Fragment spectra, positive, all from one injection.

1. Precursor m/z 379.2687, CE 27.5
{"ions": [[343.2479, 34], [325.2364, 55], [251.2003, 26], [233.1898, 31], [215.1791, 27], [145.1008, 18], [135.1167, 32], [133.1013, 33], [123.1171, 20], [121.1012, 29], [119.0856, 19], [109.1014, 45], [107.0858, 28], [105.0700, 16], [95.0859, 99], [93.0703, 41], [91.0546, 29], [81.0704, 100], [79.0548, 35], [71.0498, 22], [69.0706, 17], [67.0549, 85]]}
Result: C19H39O7+; most likely C19H38O7 as [M+H]+. No structure assigned. Likely class: Fatty Acyls. (p = 1.00).
Assigned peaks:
  m/z 343.2479 C19H35O5+ (2 H2O lost)
  m/z 251.2003 C16H27O2+ (C3H12O5 lost)
  m/z 233.1898 C16H25O+ (C3H14O6 lost)
  m/z 215.1791 C16H23+ (C3H16O7 lost)
  m/z 145.1008 C11H13+
  m/z 135.1167 C10H15+
  m/z 133.1013 C10H13+
  m/z 123.1171 C9H15+
  m/z 121.1012 C9H13+
  m/z 119.0856 C9H11+
  m/z 109.1014 C8H13+
  m/z 107.0858 C8H11+
  m/z 105.0700 C8H9+
  m/z 95.0859 C7H11+
  m/z 93.0703 C7H9+
  m/z 91.0546 C7H7+
  m/z 81.0704 C6H9+
  m/z 79.0548 C6H7+
  m/z 71.0498 C4H7O+
  m/z 69.0706 C5H9+
  m/z 67.0549 C5H7+

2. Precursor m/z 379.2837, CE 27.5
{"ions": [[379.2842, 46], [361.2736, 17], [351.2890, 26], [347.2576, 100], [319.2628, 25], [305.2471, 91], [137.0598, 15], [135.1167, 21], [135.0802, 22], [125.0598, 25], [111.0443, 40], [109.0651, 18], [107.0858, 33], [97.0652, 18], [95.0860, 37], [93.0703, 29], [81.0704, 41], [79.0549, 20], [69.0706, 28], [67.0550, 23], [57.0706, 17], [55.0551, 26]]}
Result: Ion formula C23H39O4+; adduct and structure open. (p = 0.99).
Assigned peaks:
  m/z 379.2842 C23H39O4+ (precursor)
  m/z 361.2736 C23H37O3+ (H2O lost)
  m/z 351.2890 C22H39O3+ (CO lost)
  m/z 347.2576 C22H35O3+ (CH4O lost)
  m/z 319.2628 C21H35O2+ (C2H4O2 lost)
  m/z 305.2471 C20H33O2+ (C3H6O2 lost)
  m/z 137.0598 C8H9O2+
  m/z 135.1167 C10H15+
  m/z 135.0802 C9H11O+
  m/z 125.0598 C7H9O2+
  m/z 111.0443 C6H7O2+
  m/z 109.0651 C7H9O+
  m/z 107.0858 C8H11+
  m/z 97.0652 C6H9O+
  m/z 95.0860 C7H11+
  m/z 93.0703 C7H9+
  m/z 81.0704 C6H9+
  m/z 79.0549 C6H7+
  m/z 69.0706 C5H9+
  m/z 67.0550 C5H7+
  m/z 57.0706 C4H9+
  m/z 55.0551 C4H7+

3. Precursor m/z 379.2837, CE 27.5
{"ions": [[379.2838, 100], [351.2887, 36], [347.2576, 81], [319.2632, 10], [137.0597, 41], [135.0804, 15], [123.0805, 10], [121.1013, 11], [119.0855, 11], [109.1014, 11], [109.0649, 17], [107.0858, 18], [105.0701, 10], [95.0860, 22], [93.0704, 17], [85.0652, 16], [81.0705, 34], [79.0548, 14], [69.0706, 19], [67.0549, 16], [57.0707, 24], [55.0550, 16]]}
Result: Ion formula C23H39O4+; adduct and structure open. (p = 0.99).
Assigned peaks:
  m/z 379.2838 C23H39O4+ (precursor)
  m/z 347.2576 C22H35O3+ (CH4O lost)
  m/z 319.2632 C21H35O2+ (C2H4O2 lost)
  m/z 137.0597 C8H9O2+
  m/z 135.0804 C9H11O+
  m/z 123.0805 C8H11O+
  m/z 121.1013 C9H13+
  m/z 119.0855 C9H11+
  m/z 109.1014 C8H13+
  m/z 109.0649 C7H9O+
  m/z 107.0858 C8H11+
  m/z 105.0701 C8H9+
  m/z 95.0860 C7H11+
  m/z 93.0704 C7H9+
  m/z 85.0652 C5H9O+
  m/z 81.0705 C6H9+
  m/z 79.0548 C6H7+
  m/z 69.0706 C5H9+
  m/z 67.0549 C5H7+
  m/z 57.0707 C4H9+
  m/z 55.0550 C4H7+

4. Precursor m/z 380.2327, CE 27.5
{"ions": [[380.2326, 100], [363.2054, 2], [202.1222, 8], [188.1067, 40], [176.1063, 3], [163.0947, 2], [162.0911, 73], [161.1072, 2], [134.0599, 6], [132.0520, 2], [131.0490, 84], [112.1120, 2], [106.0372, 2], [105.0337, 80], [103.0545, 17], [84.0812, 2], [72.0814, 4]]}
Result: C23H30N3O2+; most likely C23H29N3O2 as [M+H]+. No structure assigned. (p = 0.98).
Assigned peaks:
  m/z 380.2326 C23H30N3O2+ (precursor)
  m/z 202.1222 C13H16NO+ (C10H14N2O lost)
  m/z 188.1067 C12H14NO+ (C11H16N2O lost)
  m/z 162.0911 C10H12NO+
  m/z 134.0599 C8H8NO+
  m/z 131.0490 C9H7O+
  m/z 105.0337 C7H5O+
  m/z 103.0545 C8H7+
  m/z 72.0814 C4H10N+
Structure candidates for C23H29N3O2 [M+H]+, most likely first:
  0.12 O=C(C=Cc1ccccc1)NCCCCNCCCNC(=O)c1ccccc1 (in silico)
  0.06 Celabenzine, O=C(c1ccccc1)N1CCCCNC(c2ccccc2)CC(O)=NCCC1
  0.05 Dovyalicin E, O=C(NCCCCN1CCCNC(c2ccccc2)CC1=O)c1ccccc1
  0.77 something else

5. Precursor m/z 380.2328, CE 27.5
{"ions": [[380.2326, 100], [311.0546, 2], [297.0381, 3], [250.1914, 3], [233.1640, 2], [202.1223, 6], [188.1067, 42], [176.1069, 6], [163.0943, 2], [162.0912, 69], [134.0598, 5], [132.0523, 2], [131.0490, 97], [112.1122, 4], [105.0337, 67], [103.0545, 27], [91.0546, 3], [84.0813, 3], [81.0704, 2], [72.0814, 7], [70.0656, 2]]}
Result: C23H30N3O2+; most likely C23H29N3O2 as [M+H]+. No structure assigned. (p = 0.97).
Assigned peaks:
  m/z 380.2326 C23H30N3O2+ (precursor)
  m/z 202.1223 C13H16NO+ (C10H14N2O lost)
  m/z 188.1067 C12H14NO+ (C11H16N2O lost)
  m/z 176.1069 C11H14NO+
  m/z 162.0912 C10H12NO+
  m/z 134.0598 C8H8NO+
  m/z 131.0490 C9H7O+
  m/z 112.1122 C7H14N+
  m/z 105.0337 C7H5O+
  m/z 103.0545 C8H7+
  m/z 72.0814 C4H10N+
Structure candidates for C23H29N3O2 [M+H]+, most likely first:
  0.12 O=C(C=Cc1ccccc1)NCCCCNCCCNC(=O)c1ccccc1 (in silico)
  0.06 Celabenzine, O=C(c1ccccc1)N1CCCCNC(c2ccccc2)CC(O)=NCCC1
  0.05 Dovyalicin E, O=C(NCCCCN1CCCNC(c2ccccc2)CC1=O)c1ccccc1
  0.77 something else

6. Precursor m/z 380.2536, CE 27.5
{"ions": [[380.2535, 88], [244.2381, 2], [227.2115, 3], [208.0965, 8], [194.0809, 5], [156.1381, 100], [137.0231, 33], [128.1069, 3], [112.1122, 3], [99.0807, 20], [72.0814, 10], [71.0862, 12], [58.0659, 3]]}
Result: C20H34N3O4+; most likely C20H33N3O4 as [M+H]+. No structure assigned. Likely class: Benzene and substituted derivatives. (p = 0.99).
Assigned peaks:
  m/z 380.2535 C20H34N3O4+ (precursor)
  m/z 208.0965 C11H14NO3+ (C9H20N2O lost)
  m/z 194.0809 C10H12NO3+ (C10H22N2O lost)
  m/z 156.1381 C9H18NO+
  m/z 137.0231 C7H5O3+
  m/z 99.0807 C6H11O+
  m/z 72.0814 C4H10N+
  m/z 71.0862 C5H11+

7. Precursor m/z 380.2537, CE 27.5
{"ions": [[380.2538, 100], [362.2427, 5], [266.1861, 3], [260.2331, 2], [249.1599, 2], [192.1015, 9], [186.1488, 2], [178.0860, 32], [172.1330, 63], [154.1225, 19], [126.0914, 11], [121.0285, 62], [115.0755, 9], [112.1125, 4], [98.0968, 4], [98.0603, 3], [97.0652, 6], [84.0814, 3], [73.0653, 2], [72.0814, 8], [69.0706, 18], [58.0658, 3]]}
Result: C20H34N3O4+; most likely C20H33N3O4 as [M+H]+. No structure assigned. Likely class: Benzene and substituted derivatives. (p = 0.99).
Assigned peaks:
  m/z 380.2538 C20H34N3O4+ (precursor)
  m/z 266.1861 C14H24N3O2+ (C6H10O2 lost)
  m/z 192.1015 C11H14NO2+ (C9H20N2O2 lost)
  m/z 178.0860 C10H12NO2+
  m/z 172.1330 C9H18NO2+
  m/z 154.1225 C9H16NO+
  m/z 126.0914 C7H12NO+
  m/z 121.0285 C7H5O2+
  m/z 115.0755 C6H11O2+
  m/z 112.1125 C7H14N+
  m/z 98.0968 C6H12N+
  m/z 98.0603 C5H8NO+
  m/z 97.0652 C6H9O+
  m/z 84.0814 C5H10N+
  m/z 72.0814 C4H10N+
  m/z 69.0706 C5H9+
  m/z 58.0658 C3H8N+
Structure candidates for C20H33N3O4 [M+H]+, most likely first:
  0.13 O=C(CCCCCO)NCCCNCCCCNC(=O)c1ccc(O)cc1 (in silico)
  0.07 O=C(CCCCCO)NCCCCNCCCNC(=O)c1ccc(O)cc1 (in silico)
  0.80 something else

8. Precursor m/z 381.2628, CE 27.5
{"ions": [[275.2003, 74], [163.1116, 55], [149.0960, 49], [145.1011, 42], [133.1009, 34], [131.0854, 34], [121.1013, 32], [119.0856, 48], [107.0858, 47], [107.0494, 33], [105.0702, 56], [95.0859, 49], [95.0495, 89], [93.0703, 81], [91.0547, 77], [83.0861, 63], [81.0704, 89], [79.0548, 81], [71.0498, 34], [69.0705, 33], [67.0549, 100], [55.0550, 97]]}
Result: Ion formula C22H37O5+; adduct and structure open. (p = 0.99).
Assigned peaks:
  m/z 275.2003 C18H27O2+ (C4H10O3 lost)
  m/z 163.1116 C11H15O+
  m/z 149.0960 C10H13O+
  m/z 145.1011 C11H13+
  m/z 133.1009 C10H13+
  m/z 131.0854 C10H11+
  m/z 121.1013 C9H13+
  m/z 119.0856 C9H11+
  m/z 107.0858 C8H11+
  m/z 107.0494 C7H7O+
  m/z 105.0702 C8H9+
  m/z 95.0859 C7H11+
  m/z 95.0495 C6H7O+
  m/z 93.0703 C7H9+
  m/z 91.0547 C7H7+
  m/z 83.0861 C6H11+
  m/z 81.0704 C6H9+
  m/z 79.0548 C6H7+
  m/z 71.0498 C4H7O+
  m/z 69.0705 C5H9+
  m/z 67.0549 C5H7+
  m/z 55.0550 C4H7+

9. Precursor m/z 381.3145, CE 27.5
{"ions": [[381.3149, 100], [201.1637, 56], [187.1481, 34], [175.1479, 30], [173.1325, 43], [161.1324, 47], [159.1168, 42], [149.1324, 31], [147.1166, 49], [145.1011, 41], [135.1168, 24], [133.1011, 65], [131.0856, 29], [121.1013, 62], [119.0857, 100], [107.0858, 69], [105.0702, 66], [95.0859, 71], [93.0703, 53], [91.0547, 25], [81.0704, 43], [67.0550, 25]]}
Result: Best ion formula, uncertain: C27H41O+. (p = 0.76).
Assigned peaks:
  m/z 381.3149 C27H41O+ (precursor)
  m/z 201.1637 C15H21+ (C12H20O lost)
  m/z 187.1481 C14H19+ (C13H22O lost)
  m/z 175.1479 C13H19+
  m/z 173.1325 C13H17+
  m/z 161.1324 C12H17+
  m/z 159.1168 C12H15+
  m/z 149.1324 C11H17+
  m/z 147.1166 C11H15+
  m/z 145.1011 C11H13+
  m/z 135.1168 C10H15+
  m/z 133.1011 C10H13+
  m/z 131.0856 C10H11+
  m/z 121.1013 C9H13+
  m/z 119.0857 C9H11+
  m/z 107.0858 C8H11+
  m/z 105.0702 C8H9+
  m/z 95.0859 C7H11+
  m/z 93.0703 C7H9+
  m/z 91.0547 C7H7+
  m/z 81.0704 C6H9+
  m/z 67.0550 C5H7+

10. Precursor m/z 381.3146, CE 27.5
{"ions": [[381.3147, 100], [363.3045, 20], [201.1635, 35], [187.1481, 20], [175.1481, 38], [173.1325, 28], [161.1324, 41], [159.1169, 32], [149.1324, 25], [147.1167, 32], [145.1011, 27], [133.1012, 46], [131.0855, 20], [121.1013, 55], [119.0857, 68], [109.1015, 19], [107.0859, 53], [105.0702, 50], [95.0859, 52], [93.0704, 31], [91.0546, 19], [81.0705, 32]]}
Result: Ion formula C27H41O+; adduct and structure open. (p = 0.99).
Assigned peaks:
  m/z 381.3147 C27H41O+ (precursor)
  m/z 363.3045 C27H39+ (H2O lost)
  m/z 201.1635 C15H21+ (C12H20O lost)
  m/z 187.1481 C14H19+ (C13H22O lost)
  m/z 175.1481 C13H19+
  m/z 173.1325 C13H17+
  m/z 161.1324 C12H17+
  m/z 159.1169 C12H15+
  m/z 149.1324 C11H17+
  m/z 147.1167 C11H15+
  m/z 145.1011 C11H13+
  m/z 133.1012 C10H13+
  m/z 131.0855 C10H11+
  m/z 121.1013 C9H13+
  m/z 119.0857 C9H11+
  m/z 109.1015 C8H13+
  m/z 107.0859 C8H11+
  m/z 105.0702 C8H9+
  m/z 95.0859 C7H11+
  m/z 93.0704 C7H9+
  m/z 91.0546 C7H7+
  m/z 81.0705 C6H9+

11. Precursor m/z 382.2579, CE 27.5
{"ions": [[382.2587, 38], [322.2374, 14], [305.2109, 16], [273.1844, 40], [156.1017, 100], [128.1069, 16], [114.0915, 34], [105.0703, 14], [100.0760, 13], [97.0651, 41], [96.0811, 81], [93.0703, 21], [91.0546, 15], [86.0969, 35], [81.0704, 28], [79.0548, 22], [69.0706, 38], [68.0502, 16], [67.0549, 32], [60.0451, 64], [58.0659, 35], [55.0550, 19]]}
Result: Ion formula C21H36NO5+; adduct and structure open. (p = 0.99).
Assigned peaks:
  m/z 382.2587 C21H36NO5+ (precursor)
  m/z 322.2374 C19H32NO3+ (C2H4O2 lost)
  m/z 305.2109 C19H29O3+ (C2H7NO2 lost)
  m/z 273.1844 C18H25O2+ (C3H11NO3 lost)
  m/z 156.1017 C8H14NO2+
  m/z 128.1069 C7H14NO+
  m/z 114.0915 C6H12NO+
  m/z 105.0703 C8H9+
  m/z 100.0760 C5H10NO+
  m/z 97.0651 C6H9O+
  m/z 96.0811 C6H10N+
  m/z 93.0703 C7H9+
  m/z 91.0546 C7H7+
  m/z 86.0969 C5H12N+
  m/z 81.0704 C6H9+
  m/z 79.0548 C6H7+
  m/z 69.0706 C5H9+
  m/z 68.0502 C4H6N+
  m/z 67.0549 C5H7+
  m/z 60.0451 C2H6NO+
  m/z 58.0659 C3H8N+
  m/z 55.0550 C4H7+

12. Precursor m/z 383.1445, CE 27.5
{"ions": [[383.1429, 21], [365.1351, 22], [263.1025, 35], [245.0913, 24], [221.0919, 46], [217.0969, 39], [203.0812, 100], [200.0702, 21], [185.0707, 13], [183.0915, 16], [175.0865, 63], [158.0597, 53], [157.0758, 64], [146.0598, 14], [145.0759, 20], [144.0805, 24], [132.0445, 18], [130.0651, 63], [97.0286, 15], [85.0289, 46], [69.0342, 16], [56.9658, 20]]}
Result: C17H23N2O8+; most likely C17H22N2O8 as [M+H]+. No structure assigned. (p = 0.92).
Assigned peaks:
  m/z 383.1429 C17H23N2O8+ (precursor)
  m/z 365.1351 C17H21N2O7+ (H2O lost)
  m/z 263.1025 C13H15N2O4+ (C4H8O4 lost)
  m/z 221.0919 C11H13N2O3+ (C6H10O5 lost)
  m/z 217.0969 C12H13N2O2+ (C5H10O6 lost)
  m/z 203.0812 C11H11N2O2+ (C6H12O6 lost)
  m/z 200.0702 C12H10NO2+ (C5H13NO6 lost)
  m/z 185.0707 C11H9N2O+ (C6H14O7 lost)
  m/z 183.0915 C12H11N2+
  m/z 175.0865 C10H11N2O+
  m/z 158.0597 C10H8NO+
  m/z 157.0758 C10H9N2+
  m/z 146.0598 C9H8NO+
  m/z 145.0759 C9H9N2+
  m/z 144.0805 C10H10N+
  m/z 132.0445 C8H6NO+
  m/z 130.0651 C9H8N+
  m/z 97.0286 C5H5O2+
  m/z 85.0289 C4H5O2+
  m/z 69.0342 C4H5O+

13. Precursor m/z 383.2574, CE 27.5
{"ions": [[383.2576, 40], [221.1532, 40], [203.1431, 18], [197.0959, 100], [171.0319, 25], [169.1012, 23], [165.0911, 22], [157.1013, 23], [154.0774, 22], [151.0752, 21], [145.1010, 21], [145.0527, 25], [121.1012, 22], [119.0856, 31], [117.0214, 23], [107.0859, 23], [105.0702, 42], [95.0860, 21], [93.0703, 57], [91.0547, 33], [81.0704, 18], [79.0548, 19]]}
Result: C25H35O3+; most likely C25H34O3 as [M+H]+. No structure assigned. (p = 0.72).
Assigned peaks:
  m/z 383.2576 C25H35O3+ (precursor)
  m/z 221.1532 C14H21O2+ (C11H14O lost)
  m/z 203.1431 C14H19O+ (C11H16O2 lost)
  m/z 197.0959 C14H13O+ (C11H22O2 lost)
  m/z 169.1012 C13H13+
  m/z 165.0911 C10H13O2+
  m/z 157.1013 C12H13+
  m/z 154.0774 C12H10+•
  m/z 151.0752 C9H11O2+
  m/z 145.1010 C11H13+
  m/z 121.1012 C9H13+
  m/z 119.0856 C9H11+
  m/z 107.0859 C8H11+
  m/z 105.0702 C8H9+
  m/z 95.0860 C7H11+
  m/z 93.0703 C7H9+
  m/z 91.0547 C7H7+
  m/z 81.0704 C6H9+
  m/z 79.0548 C6H7+
Structure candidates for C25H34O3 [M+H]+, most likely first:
  0.25 5,6-epoxy-3-hydroxy-5,6-dihydro-12'-apo-beta-caroten-12'-al, CC(C=O)=CC=CC=C(C)C=CC=C(C)C=CC12OC1(C)CC(O)CC2(C)C
  0.04 CC(C=O)=CC=CC=C(C)C=CC=C(C)C=C=C1C(C)(C)CC(O)CC1(C)O
  0.03 CC(C=CC=C(C)C=CC1=C(C)C(=O)C(O)CC1(C)C)=CC=CC=C(C)CO (in silico)
  0.68 something else

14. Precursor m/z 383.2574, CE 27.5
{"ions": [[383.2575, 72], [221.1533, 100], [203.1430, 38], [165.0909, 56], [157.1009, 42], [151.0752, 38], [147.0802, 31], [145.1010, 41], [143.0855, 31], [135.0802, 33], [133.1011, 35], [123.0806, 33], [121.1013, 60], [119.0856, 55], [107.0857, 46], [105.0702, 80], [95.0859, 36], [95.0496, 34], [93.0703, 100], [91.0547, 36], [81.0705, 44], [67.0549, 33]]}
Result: C25H35O3+; most likely C25H34O3 as [M+H]+. No structure assigned. Likely class: Prenol lipids. (p = 0.74).
Assigned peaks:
  m/z 383.2575 C25H35O3+ (precursor)
  m/z 221.1533 C14H21O2+ (C11H14O lost)
  m/z 203.1430 C14H19O+ (C11H16O2 lost)
  m/z 165.0909 C10H13O2+
  m/z 157.1009 C12H13+
  m/z 151.0752 C9H11O2+
  m/z 147.0802 C10H11O+
  m/z 145.1010 C11H13+
  m/z 143.0855 C11H11+
  m/z 135.0802 C9H11O+
  m/z 133.1011 C10H13+
  m/z 123.0806 C8H11O+
  m/z 121.1013 C9H13+
  m/z 119.0856 C9H11+
  m/z 107.0857 C8H11+
  m/z 105.0702 C8H9+
  m/z 95.0859 C7H11+
  m/z 95.0496 C6H7O+
  m/z 93.0703 C7H9+
  m/z 91.0547 C7H7+
  m/z 81.0705 C6H9+
  m/z 67.0549 C5H7+
Structure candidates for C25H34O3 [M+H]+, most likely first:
  0.25 5,6-epoxy-3-hydroxy-5,6-dihydro-12'-apo-beta-caroten-12'-al, CC(C=O)=CC=CC=C(C)C=CC=C(C)C=CC12OC1(C)CC(O)CC2(C)C
  0.04 CC(C=O)=CC=CC=C(C)C=CC=C(C)C=C=C1C(C)(C)CC(O)CC1(C)O
  0.03 CC(C=CC=C(C)C=CC1=C(C)C(=O)C(O)CC1(C)C)=CC=CC=C(C)CO (in silico)
  0.68 something else

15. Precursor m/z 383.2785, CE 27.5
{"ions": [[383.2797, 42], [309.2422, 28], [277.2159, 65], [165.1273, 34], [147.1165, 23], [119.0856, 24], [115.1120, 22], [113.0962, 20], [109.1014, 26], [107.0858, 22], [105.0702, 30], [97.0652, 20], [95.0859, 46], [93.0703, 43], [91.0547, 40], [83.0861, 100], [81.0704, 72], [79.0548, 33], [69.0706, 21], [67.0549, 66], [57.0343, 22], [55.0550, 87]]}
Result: Ion formula C22H39O5+; adduct and structure open. (p = 0.94).
Assigned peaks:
  m/z 383.2797 C22H39O5+ (precursor)
  m/z 309.2422 C19H33O3+ (C3H6O2 lost)
  m/z 277.2159 C18H29O2+ (C4H10O3 lost)
  m/z 165.1273 C11H17O+
  m/z 147.1165 C11H15+
  m/z 119.0856 C9H11+
  m/z 115.1120 C7H15O+
  m/z 113.0962 C7H13O+
  m/z 109.1014 C8H13+
  m/z 107.0858 C8H11+
  m/z 105.0702 C8H9+
  m/z 97.0652 C6H9O+
  m/z 95.0859 C7H11+
  m/z 93.0703 C7H9+
  m/z 91.0547 C7H7+
  m/z 83.0861 C6H11+
  m/z 81.0704 C6H9+
  m/z 79.0548 C6H7+
  m/z 69.0706 C5H9+
  m/z 67.0549 C5H7+
  m/z 57.0343 C3H5O+
  m/z 55.0550 C4H7+

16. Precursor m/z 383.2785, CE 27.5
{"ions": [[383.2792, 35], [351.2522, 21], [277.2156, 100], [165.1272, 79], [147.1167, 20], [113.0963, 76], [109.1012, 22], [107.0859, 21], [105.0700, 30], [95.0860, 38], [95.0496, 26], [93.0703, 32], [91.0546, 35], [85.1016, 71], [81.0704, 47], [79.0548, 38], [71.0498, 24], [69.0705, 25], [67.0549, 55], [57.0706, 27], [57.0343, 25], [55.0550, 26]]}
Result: Ion formula C22H39O5+; adduct and structure open. (p = 0.99).
Assigned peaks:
  m/z 383.2792 C22H39O5+ (precursor)
  m/z 277.2156 C18H29O2+ (C4H10O3 lost)
  m/z 165.1272 C11H17O+
  m/z 147.1167 C11H15+
  m/z 113.0963 C7H13O+
  m/z 109.1012 C8H13+
  m/z 107.0859 C8H11+
  m/z 105.0700 C8H9+
  m/z 95.0860 C7H11+
  m/z 95.0496 C6H7O+
  m/z 93.0703 C7H9+
  m/z 91.0546 C7H7+
  m/z 85.1016 C6H13+
  m/z 81.0704 C6H9+
  m/z 79.0548 C6H7+
  m/z 71.0498 C4H7O+
  m/z 69.0705 C5H9+
  m/z 67.0549 C5H7+
  m/z 57.0706 C4H9+
  m/z 57.0343 C3H5O+
  m/z 55.0550 C4H7+

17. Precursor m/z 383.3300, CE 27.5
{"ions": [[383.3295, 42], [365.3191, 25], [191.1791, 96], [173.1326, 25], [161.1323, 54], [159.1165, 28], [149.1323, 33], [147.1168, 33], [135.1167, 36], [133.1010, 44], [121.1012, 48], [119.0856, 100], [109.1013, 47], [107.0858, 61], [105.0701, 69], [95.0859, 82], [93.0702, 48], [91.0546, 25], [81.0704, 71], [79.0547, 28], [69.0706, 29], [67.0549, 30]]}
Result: Ion formula C27H43O+; adduct and structure open. Likely class: Steroids and steroid derivatives. (p = 1.00).
Assigned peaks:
  m/z 383.3295 C27H43O+ (precursor)
  m/z 191.1791 C14H23+ (C13H20O lost)
  m/z 173.1326 C13H17+
  m/z 161.1323 C12H17+
  m/z 159.1165 C12H15+
  m/z 149.1323 C11H17+
  m/z 147.1168 C11H15+
  m/z 135.1167 C10H15+
  m/z 133.1010 C10H13+
  m/z 121.1012 C9H13+
  m/z 119.0856 C9H11+
  m/z 109.1013 C8H13+
  m/z 107.0858 C8H11+
  m/z 105.0701 C8H9+
  m/z 95.0859 C7H11+
  m/z 93.0702 C7H9+
  m/z 91.0546 C7H7+
  m/z 81.0704 C6H9+
  m/z 79.0547 C6H7+
  m/z 69.0706 C5H9+
  m/z 67.0549 C5H7+
Structure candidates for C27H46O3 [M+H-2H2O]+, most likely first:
  0.06 Dihydroxycholesterol, CC(CCCC(C)C1CCC2C3CC=C4CC(O)CCC4(C)C3CCC12C)C(O)O
  0.04 CC(CCCC(C)C1CCC2C3CC=C4CC(O)CCC4(C)C3CCC12C)COO
  0.90 something else

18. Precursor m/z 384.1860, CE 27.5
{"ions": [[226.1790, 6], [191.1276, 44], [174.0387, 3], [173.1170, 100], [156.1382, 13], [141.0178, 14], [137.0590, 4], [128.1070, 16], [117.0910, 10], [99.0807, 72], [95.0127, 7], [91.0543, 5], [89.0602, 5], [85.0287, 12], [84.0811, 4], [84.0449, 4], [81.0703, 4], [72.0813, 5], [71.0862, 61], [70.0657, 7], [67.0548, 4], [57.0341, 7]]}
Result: C15H30NO10+; most likely C15H26O10 as [M+NH4]+. No structure assigned. Likely class: Fatty Acyls. (p = 0.97).
Assigned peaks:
  m/z 191.1276 C9H19O4+ (C6H11NO6 lost)
  m/z 173.1170 C9H17O3+
  m/z 156.1382 C9H18NO+
  m/z 141.0178 C6H5O4+
  m/z 117.0910 C6H13O2+
  m/z 99.0807 C6H11O+
  m/z 95.0127 C5H3O2+
  m/z 91.0543 C7H7+
  m/z 89.0602 C4H9O2+
  m/z 85.0287 C4H5O2+
  m/z 81.0703 C6H9+
  m/z 71.0862 C5H11+
  m/z 67.0548 C5H7+
  m/z 57.0341 C3H5O+

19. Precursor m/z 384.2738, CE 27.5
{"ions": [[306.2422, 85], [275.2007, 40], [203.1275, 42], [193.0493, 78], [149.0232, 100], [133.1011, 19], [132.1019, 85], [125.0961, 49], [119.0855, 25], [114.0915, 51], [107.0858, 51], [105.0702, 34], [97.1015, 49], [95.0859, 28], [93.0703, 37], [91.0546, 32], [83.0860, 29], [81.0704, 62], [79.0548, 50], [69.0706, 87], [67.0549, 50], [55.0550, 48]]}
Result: Ion formula C21H38NO5+; adduct and structure open. (p = 0.99).
Assigned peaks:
  m/z 306.2422 C19H32NO2+ (C2H6O3 lost)
  m/z 275.2007 C18H27O2+ (C3H11NO3 lost)
  m/z 203.1275 C10H19O4+ (C11H19NO lost)
  m/z 193.0493 C10H9O4+ (C11H29NO lost)
  m/z 149.0232 C8H5O3+
  m/z 133.1011 C10H13+
  m/z 132.1019 C6H14NO2+
  m/z 125.0961 C8H13O+
  m/z 119.0855 C9H11+
  m/z 114.0915 C6H12NO+
  m/z 107.0858 C8H11+
  m/z 105.0702 C8H9+
  m/z 97.1015 C7H13+
  m/z 95.0859 C7H11+
  m/z 93.0703 C7H9+
  m/z 91.0546 C7H7+
  m/z 83.0860 C6H11+
  m/z 81.0704 C6H9+
  m/z 79.0548 C6H7+
  m/z 69.0706 C5H9+
  m/z 67.0549 C5H7+
  m/z 55.0550 C4H7+

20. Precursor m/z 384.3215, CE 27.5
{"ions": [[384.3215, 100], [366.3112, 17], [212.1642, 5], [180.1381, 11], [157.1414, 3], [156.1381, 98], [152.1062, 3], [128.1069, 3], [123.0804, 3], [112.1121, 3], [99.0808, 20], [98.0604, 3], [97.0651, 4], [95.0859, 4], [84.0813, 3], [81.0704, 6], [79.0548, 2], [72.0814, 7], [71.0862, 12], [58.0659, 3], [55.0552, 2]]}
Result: Ion formula C21H42N3O3+; adduct and structure open. (p = 0.97).
Assigned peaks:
  m/z 384.3215 C21H42N3O3+ (precursor)
  m/z 366.3112 C21H40N3O2+ (H2O lost)
  m/z 212.1642 C12H22NO2+ (C9H20N2O lost)
  m/z 180.1381 C11H18NO+
  m/z 156.1381 C9H18NO+
  m/z 99.0808 C6H11O+
  m/z 95.0859 C7H11+
  m/z 81.0704 C6H9+
  m/z 72.0814 C4H10N+
  m/z 71.0862 C5H11+

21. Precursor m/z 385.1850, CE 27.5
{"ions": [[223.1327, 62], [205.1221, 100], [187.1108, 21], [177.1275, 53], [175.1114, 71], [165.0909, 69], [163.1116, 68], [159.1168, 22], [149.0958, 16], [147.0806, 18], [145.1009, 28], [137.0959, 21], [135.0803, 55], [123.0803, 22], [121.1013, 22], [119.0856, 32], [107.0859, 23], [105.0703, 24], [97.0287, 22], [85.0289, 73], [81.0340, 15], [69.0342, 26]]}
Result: Ion formula C19H29O8+; adduct and structure open. (p = 1.00).
Assigned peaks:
  m/z 223.1327 C13H19O3+ (C6H10O5 lost)
  m/z 205.1221 C13H17O2+ (C6H12O6 lost)
  m/z 177.1275 C12H17O+
  m/z 175.1114 C12H15O+
  m/z 165.0909 C10H13O2+
  m/z 163.1116 C11H15O+
  m/z 159.1168 C12H15+
  m/z 149.0958 C10H13O+
  m/z 147.0806 C10H11O+
  m/z 145.1009 C11H13+
  m/z 137.0959 C9H13O+
  m/z 135.0803 C9H11O+
  m/z 123.0803 C8H11O+
  m/z 121.1013 C9H13+
  m/z 119.0856 C9H11+
  m/z 107.0859 C8H11+
  m/z 105.0703 C8H9+
  m/z 97.0287 C5H5O2+
  m/z 85.0289 C4H5O2+
  m/z 81.0340 C5H5O+
  m/z 69.0342 C4H5O+

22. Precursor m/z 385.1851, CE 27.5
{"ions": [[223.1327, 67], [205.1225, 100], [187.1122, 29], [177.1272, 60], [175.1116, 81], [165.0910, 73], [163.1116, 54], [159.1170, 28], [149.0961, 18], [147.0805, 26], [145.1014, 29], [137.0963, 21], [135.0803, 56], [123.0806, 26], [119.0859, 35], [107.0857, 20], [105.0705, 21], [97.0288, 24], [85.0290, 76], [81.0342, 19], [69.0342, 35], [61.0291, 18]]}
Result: Ion formula C19H29O8+; adduct and structure open. (p = 1.00).
Assigned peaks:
  m/z 223.1327 C13H19O3+ (C6H10O5 lost)
  m/z 205.1225 C13H17O2+ (C6H12O6 lost)
  m/z 187.1122 C13H15O+ (C6H14O7 lost)
  m/z 177.1272 C12H17O+
  m/z 175.1116 C12H15O+
  m/z 165.0910 C10H13O2+
  m/z 163.1116 C11H15O+
  m/z 159.1170 C12H15+
  m/z 149.0961 C10H13O+
  m/z 147.0805 C10H11O+
  m/z 145.1014 C11H13+
  m/z 137.0963 C9H13O+
  m/z 135.0803 C9H11O+
  m/z 123.0806 C8H11O+
  m/z 119.0859 C9H11+
  m/z 107.0857 C8H11+
  m/z 105.0705 C8H9+
  m/z 97.0288 C5H5O2+
  m/z 85.0290 C4H5O2+
  m/z 81.0342 C5H5O+
  m/z 69.0342 C4H5O+
  m/z 61.0291 C2H5O2+

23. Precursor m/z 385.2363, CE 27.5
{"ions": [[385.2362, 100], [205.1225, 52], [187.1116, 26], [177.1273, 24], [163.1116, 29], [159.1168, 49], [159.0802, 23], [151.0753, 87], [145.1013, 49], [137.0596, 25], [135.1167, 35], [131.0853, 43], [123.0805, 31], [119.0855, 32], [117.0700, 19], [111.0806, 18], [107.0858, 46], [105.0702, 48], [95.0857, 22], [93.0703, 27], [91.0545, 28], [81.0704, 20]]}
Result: Ion formula C24H33O4+; adduct and structure open. (p = 1.00).
Assigned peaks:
  m/z 385.2362 C24H33O4+ (precursor)
  m/z 205.1225 C13H17O2+ (C11H16O2 lost)
  m/z 187.1116 C13H15O+ (C11H18O3 lost)
  m/z 177.1273 C12H17O+
  m/z 163.1116 C11H15O+
  m/z 159.1168 C12H15+
  m/z 159.0802 C11H11O+
  m/z 151.0753 C9H11O2+
  m/z 145.1013 C11H13+
  m/z 137.0596 C8H9O2+
  m/z 135.1167 C10H15+
  m/z 131.0853 C10H11+
  m/z 123.0805 C8H11O+
  m/z 119.0855 C9H11+
  m/z 117.0700 C9H9+
  m/z 111.0806 C7H11O+
  m/z 107.0858 C8H11+
  m/z 105.0702 C8H9+
  m/z 95.0857 C7H11+
  m/z 93.0703 C7H9+
  m/z 91.0545 C7H7+
  m/z 81.0704 C6H9+

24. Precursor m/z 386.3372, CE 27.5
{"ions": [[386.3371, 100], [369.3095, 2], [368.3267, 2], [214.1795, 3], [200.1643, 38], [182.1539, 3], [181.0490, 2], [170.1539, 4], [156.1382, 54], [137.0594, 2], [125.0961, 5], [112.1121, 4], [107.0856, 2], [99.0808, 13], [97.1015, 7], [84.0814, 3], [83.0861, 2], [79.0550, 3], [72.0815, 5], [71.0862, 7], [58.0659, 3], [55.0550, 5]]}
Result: C21H44N3O3+; most likely C21H43N3O3 as [M+H]+. No structure assigned. (p = 0.83).
Assigned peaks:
  m/z 386.3371 C21H44N3O3+ (precursor)
  m/z 214.1795 C12H24NO2+ (C9H20N2O lost)
  m/z 200.1643 C11H22NO2+ (C10H22N2O lost)
  m/z 182.1539 C11H20NO+
  m/z 170.1539 C10H20NO+
  m/z 156.1382 C9H18NO+
  m/z 137.0594 C8H9O2+
  m/z 125.0961 C8H13O+
  m/z 112.1121 C7H14N+
  m/z 107.0856 C8H11+
  m/z 99.0808 C6H11O+
  m/z 97.1015 C7H13+
  m/z 84.0814 C5H10N+
  m/z 83.0861 C6H11+
  m/z 79.0550 C6H7+
  m/z 72.0815 C4H10N+
  m/z 71.0862 C5H11+
  m/z 58.0659 C3H8N+
  m/z 55.0550 C4H7+

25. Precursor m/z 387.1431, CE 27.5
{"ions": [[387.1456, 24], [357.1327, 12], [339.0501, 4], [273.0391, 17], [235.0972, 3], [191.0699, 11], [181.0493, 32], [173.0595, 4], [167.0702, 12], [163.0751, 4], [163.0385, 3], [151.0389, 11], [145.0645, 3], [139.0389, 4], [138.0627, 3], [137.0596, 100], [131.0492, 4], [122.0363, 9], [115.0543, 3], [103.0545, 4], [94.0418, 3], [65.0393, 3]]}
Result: Ion formula C21H23O7+; adduct and structure open. (p = 1.00).
Assigned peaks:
  m/z 387.1456 C21H23O7+ (precursor)
  m/z 357.1327 C20H21O6+ (CH2O lost)
  m/z 273.0391 C14H9O6+ (C7H14O lost)
  m/z 191.0699 C11H11O3+ (C10H12O4 lost)
  m/z 181.0493 C9H9O4+
  m/z 167.0702 C9H11O3+
  m/z 151.0389 C8H7O3+
  m/z 139.0389 C7H7O3+
  m/z 137.0596 C8H9O2+
  m/z 103.0545 C8H7+

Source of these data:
Organism listed for the study: Bombax ceiba
Instrument: Q Exactive
Project: Reference metabolome of Bombax ceiba, several tissues, redundant spectra removed
